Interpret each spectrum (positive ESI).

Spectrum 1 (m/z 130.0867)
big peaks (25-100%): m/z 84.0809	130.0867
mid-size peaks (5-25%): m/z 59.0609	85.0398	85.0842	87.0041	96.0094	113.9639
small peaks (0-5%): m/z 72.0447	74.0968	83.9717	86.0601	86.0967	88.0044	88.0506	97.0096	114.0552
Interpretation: Likely formula C6H11NO2 ([M+H]+, ion C6H12NO2+). Class: Carboxylic acids and derivatives. Retention 5.8 min.
Peak formulas, by exact mass: 84.0809 C5H10N+ (CH2O2 lost); 130.0867 C6H12NO2+ precursor
Structure candidates for C6H11NO2 [M+H]+, most likely first: 30% Pipecolic acid, O=C(O)C1CCCCN1; 70% something else

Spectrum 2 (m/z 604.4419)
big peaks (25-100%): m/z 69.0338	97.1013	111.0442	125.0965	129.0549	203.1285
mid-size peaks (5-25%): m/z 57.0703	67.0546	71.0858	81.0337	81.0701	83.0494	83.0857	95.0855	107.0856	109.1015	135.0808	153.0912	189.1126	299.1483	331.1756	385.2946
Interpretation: Likely formula C32H58O9 ([M+NH4]+, ion C32H62NO9+). Retention 5.9 min.
Peak formulas, by exact mass: 57.0703 C4H9+; 67.0546 C5H7+; 69.0338 C4H5O+; 71.0858 C5H11+; 81.0337 C5H5O+; 81.0701 C6H9+; 83.0494 C5H7O+; 83.0857 C6H11+; 95.0855 C7H11+; 97.1013 C7H13+; 107.0856 C8H11+; 109.1015 C8H13+; 111.0442 C6H7O2+; 125.0965 C8H13O+; 129.0549 C6H9O3+; 135.0808 C9H11O+; 153.0912 C9H13O2+; 189.1126 C9H17O4+; 203.1285 C10H19O4+; 299.1483 C15H23O6+; 331.1756 C16H27O7+; 385.2946 C22H41O5+

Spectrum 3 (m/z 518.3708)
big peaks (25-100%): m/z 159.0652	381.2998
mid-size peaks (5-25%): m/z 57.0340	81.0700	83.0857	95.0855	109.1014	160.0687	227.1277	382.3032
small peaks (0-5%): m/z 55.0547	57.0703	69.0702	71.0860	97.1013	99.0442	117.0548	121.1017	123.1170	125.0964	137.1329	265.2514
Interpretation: Likely formula C27H48O8 ([M+NH4]+, ion C27H52NO8+). Retention 5.8 min.
Peak formulas, by exact mass: 57.0340 C3H5O+; 57.0703 C4H9+; 69.0702 C5H9+; 81.0700 C6H9+; 83.0857 C6H11+; 95.0855 C7H11+; 97.1013 C7H13+; 109.1014 C8H13+; 117.0548 C5H9O3+; 125.0964 C8H13O+; 159.0652 C7H11O4+; 227.1277 C12H19O4+; 381.2998 C23H41O4+
Structure candidates for C27H48O8 [M+NH4]+, most likely first: 45% 2,3-diacetyloxypropyl 12-acetyloxyoctadecanoate, CCCCCCC(CCCCCCCCCCC(=O)OCC(COC(C)=O)OC(C)=O)OC(C)=O; 7% 1,3-diacetyloxypropan-2-yl 12-acetyloxyoctadecanoate, CCCCCCC(CCCCCCCCCCC(=O)OC(COC(C)=O)COC(C)=O)OC(C)=O; 6% CCCCCCCC(CCCCCCCCCC(=O)OCC(COC(C)=O)OC(C)=O)OC(C)=O; 4% 2,3-diacetyloxypropyl 9-acetyloxyoctadecanoate, CCCCCCCCCC(CCCCCCCC(=O)OCC(COC(C)=O)OC(C)=O)OC(C)=O; 3% 1,3-diacetyloxypropan-2-yl 10-acetyloxyoctadecanoate, CCCCCCCCC(CCCCCCCCC(=O)OC(COC(C)=O)COC(C)=O)OC(C)=O; 35% something else

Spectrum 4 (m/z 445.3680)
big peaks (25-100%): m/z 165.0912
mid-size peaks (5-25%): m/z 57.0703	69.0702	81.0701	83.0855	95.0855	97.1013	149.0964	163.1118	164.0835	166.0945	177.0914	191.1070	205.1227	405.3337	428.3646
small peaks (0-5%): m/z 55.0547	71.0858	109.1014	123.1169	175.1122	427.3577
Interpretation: Likely formula C29H48O3 ([M+H]+, ion C29H49O3+). Class: Prenol lipids. Retention 6.0 min.
Peak formulas, by exact mass: 55.0547 C4H7+; 57.0703 C4H9+; 69.0702 C5H9+; 71.0858 C5H11+; 81.0701 C6H9+; 83.0855 C6H11+; 95.0855 C7H11+; 97.1013 C7H13+; 149.0964 C10H13O+; 163.1118 C11H15O+; 164.0835 C10H12O2+•; 165.0912 C10H13O2+; 177.0914 C11H13O2+; 191.1070 C12H15O2+; 205.1227 C13H17O2+; 428.3646 C29H48O2+•
Structure candidates for C29H48O3 [M+H]+, most likely first: 17% Cc1c(C)c2c(c(C)c1O)CC(=O)C(C)(CCCC(C)CCCC(C)CCCC(C)C)O2; 6% Cc1c(C)c2c(c(C)c1O)CCC(C)(CCCC(C)CCCC(C)CCCC1(C)CO1)O2 (in silico); 77% something else

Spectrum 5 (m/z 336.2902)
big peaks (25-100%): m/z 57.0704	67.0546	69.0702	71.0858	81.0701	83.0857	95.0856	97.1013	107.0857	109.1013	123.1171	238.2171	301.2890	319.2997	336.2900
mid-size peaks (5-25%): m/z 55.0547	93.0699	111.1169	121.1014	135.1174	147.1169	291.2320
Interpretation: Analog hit: FA 20:2;O | [M+H-H2O]+ | delta +29.0265 | +CH3N. That gives C21H38NO2+. The scaffold is a hypothesis. Retention 5.7 min.
Peak formulas, by exact mass: 55.0547 C4H7+; 57.0704 C4H9+; 67.0546 C5H7+; 69.0702 C5H9+; 71.0858 C5H11+; 81.0701 C6H9+; 83.0857 C6H11+; 93.0699 C7H9+; 95.0856 C7H11+; 97.1013 C7H13+; 107.0857 C8H11+; 109.1013 C8H13+; 121.1014 C9H13+; 123.1171 C9H15+; 135.1174 C10H15+; 147.1169 C11H15+; 336.2900 C21H38NO2+ precursor

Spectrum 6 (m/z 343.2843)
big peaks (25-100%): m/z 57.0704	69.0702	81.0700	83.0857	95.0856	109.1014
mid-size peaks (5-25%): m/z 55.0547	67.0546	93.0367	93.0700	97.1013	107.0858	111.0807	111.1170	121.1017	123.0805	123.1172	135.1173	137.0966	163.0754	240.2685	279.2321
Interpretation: Likely formula C20H38O4 ([M+H]+, ion C20H39O4+). Retention 5.6 min.
Peak formulas, by exact mass: 55.0547 C4H7+; 57.0704 C4H9+; 67.0546 C5H7+; 69.0702 C5H9+; 81.0700 C6H9+; 83.0857 C6H11+; 93.0700 C7H9+; 95.0856 C7H11+; 97.1013 C7H13+; 107.0858 C8H11+; 109.1014 C8H13+; 111.0807 C7H11O+; 111.1170 C8H15+; 121.1017 C9H13+; 123.0805 C8H11O+; 123.1172 C9H15+; 135.1173 C10H15+; 137.0966 C9H13O+; 279.2321 C18H31O2+ (C2H8O2 lost)

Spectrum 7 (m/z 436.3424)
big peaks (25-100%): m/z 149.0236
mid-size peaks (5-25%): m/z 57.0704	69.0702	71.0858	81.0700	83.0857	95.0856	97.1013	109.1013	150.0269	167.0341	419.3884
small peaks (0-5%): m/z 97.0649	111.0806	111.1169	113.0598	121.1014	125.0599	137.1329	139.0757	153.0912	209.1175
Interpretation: The ion is C26H46NO4+. Class: Benzene and substituted derivatives. Retention 5.9 min.
Peak formulas, by exact mass: 57.0704 C4H9+; 69.0702 C5H9+; 71.0858 C5H11+; 81.0700 C6H9+; 83.0857 C6H11+; 95.0856 C7H11+; 97.1013 C7H13+; 109.1013 C8H13+; 149.0236 C8H5O3+; 167.0341 C8H7O4+

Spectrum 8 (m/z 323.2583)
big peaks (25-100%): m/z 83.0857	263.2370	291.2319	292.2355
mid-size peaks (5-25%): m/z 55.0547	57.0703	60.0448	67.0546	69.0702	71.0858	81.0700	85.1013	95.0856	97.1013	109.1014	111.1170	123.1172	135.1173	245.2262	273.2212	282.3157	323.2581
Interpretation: The ion is C20H35O3+. Retention 5.5 min.
Peak formulas, by exact mass: 55.0547 C4H7+; 57.0703 C4H9+; 67.0546 C5H7+; 69.0702 C5H9+; 71.0858 C5H11+; 81.0700 C6H9+; 83.0857 C6H11+; 85.1013 C6H13+; 95.0856 C7H11+; 97.1013 C7H13+; 109.1014 C8H13+; 111.1170 C8H15+; 123.1172 C9H15+; 135.1173 C10H15+; 245.2262 C18H29+ (C2H6O3 lost); 263.2370 C18H31O+ (C2H4O2 lost); 273.2212 C19H29O+ (CH6O2 lost); 291.2319 C19H31O2+ (CH4O lost); 323.2581 C20H35O3+ precursor

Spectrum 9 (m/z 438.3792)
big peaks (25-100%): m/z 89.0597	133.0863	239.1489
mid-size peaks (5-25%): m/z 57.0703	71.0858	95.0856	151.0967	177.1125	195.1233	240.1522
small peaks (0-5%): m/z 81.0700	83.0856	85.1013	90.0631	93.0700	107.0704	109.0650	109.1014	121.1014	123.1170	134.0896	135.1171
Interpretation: Likely formula C23H48O6 ([M+NH4]+, ion C23H52NO6+). Retention 5.6 min.
Peak formulas, by exact mass: 57.0703 C4H9+; 71.0858 C5H11+; 81.0700 C6H9+; 85.1013 C6H13+; 95.0856 C7H11+; 151.0967 C6H15O4+; 195.1233 C8H19O5+; 239.1489 C10H23O6+
Structure candidates for C23H48O6 [M+NH4]+, most likely first: 22% 2-[2-[2-[2-(2-tridecoxyethoxy)ethoxy]ethoxy]ethoxy]ethanol, CCCCCCCCCCCCCOCCOCCOCCOCCOCCO; 5% CCCCCCCCCCCC(C)OCCOCCOCCOCCOCCO (in silico); 73% something else

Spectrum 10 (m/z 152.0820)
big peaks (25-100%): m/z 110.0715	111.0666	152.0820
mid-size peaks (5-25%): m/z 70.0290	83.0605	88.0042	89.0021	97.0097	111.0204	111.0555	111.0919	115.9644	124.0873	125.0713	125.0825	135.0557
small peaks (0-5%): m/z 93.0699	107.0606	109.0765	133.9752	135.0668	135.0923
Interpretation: The ion is C7H10N3O+. Retention 5.7 min.
Peak formulas, by exact mass: 70.0290 C3H4NO+ (C4H6N2 lost); 83.0605 C4H7N2+ (C3H3NO lost); 107.0606 C6H7N2+ (CH3NO lost); 109.0765 C6H9N2+ (HNCO lost); 110.0715 C5H8N3+ (C2H2O lost); 111.0555 C5H7N2O+ (C2H3N lost); 124.0873 C6H10N3+ (CO lost); 125.0713 C6H9N2O+ (HCN lost); 135.0557 C7H7N2O+ (NH3 lost); 152.0820 C7H10N3O+ precursor

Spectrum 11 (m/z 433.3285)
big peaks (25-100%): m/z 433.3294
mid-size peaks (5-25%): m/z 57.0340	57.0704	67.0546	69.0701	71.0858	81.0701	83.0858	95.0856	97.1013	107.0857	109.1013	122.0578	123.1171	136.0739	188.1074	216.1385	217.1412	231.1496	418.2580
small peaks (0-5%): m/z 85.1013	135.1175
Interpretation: The ion is C25H46NaO4+. This ion alone may not settle the call. Retention 5.8 min.
Peak formulas, by exact mass: 57.0340 C3H5O+; 57.0704 C4H9+; 67.0546 C5H7+; 69.0701 C5H9+; 71.0858 C5H11+; 81.0701 C6H9+; 83.0858 C6H11+; 85.1013 C6H13+; 95.0856 C7H11+; 97.1013 C7H13+; 107.0857 C8H11+; 109.1013 C8H13+; 123.1171 C9H15+; 135.1175 C10H15+; 433.3294 C25H46NaO4+ precursor

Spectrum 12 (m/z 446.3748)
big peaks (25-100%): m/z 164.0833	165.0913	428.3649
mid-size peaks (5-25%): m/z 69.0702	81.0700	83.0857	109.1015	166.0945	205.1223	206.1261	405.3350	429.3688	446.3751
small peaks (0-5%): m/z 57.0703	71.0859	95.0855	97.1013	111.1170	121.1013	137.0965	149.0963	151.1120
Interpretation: Formula only (level 4): C27H47N3O2, [M+H]+. Retention 5.9 min.
Peak formulas, by exact mass: 69.0702 C5H9+; 81.0700 C6H9+; 83.0857 C6H11+; 109.1015 C8H13+; 164.0833 C10H12O2+•; 165.0913 C10H13O2+; 205.1223 C13H17O2+; 428.3649 C27H46N3O+ (H2O lost); 446.3751 C27H48N3O2+ precursor

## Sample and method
Source: Mus musculus
MS platform: Q Exactive
Material: blood plasma
Time: 10 weeks
Data set: 2018 Mouse intermittent hypoxia (IH) - Blood plasma
Tags: intermittent hypoxia, Blood plasma
